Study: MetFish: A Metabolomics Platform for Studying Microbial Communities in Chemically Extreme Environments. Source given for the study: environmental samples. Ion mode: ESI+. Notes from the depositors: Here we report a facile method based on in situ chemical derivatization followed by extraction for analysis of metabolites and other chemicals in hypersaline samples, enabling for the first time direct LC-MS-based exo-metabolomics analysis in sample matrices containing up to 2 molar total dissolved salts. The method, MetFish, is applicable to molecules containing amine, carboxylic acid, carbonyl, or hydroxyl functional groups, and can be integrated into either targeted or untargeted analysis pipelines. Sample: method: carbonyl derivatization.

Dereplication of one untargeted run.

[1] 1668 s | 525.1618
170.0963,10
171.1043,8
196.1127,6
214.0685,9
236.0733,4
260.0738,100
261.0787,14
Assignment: Unknown.

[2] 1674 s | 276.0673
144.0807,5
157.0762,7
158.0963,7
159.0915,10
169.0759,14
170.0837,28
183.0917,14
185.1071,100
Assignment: Unassigned.

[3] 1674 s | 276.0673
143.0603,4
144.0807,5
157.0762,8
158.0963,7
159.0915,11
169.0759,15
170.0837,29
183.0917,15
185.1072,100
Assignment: Unassigned.

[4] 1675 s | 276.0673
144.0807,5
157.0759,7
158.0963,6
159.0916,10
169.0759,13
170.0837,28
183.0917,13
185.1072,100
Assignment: No confident match or formula.

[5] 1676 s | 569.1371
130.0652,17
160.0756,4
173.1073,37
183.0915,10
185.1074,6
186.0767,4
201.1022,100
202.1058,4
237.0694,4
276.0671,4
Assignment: No confident match or formula.
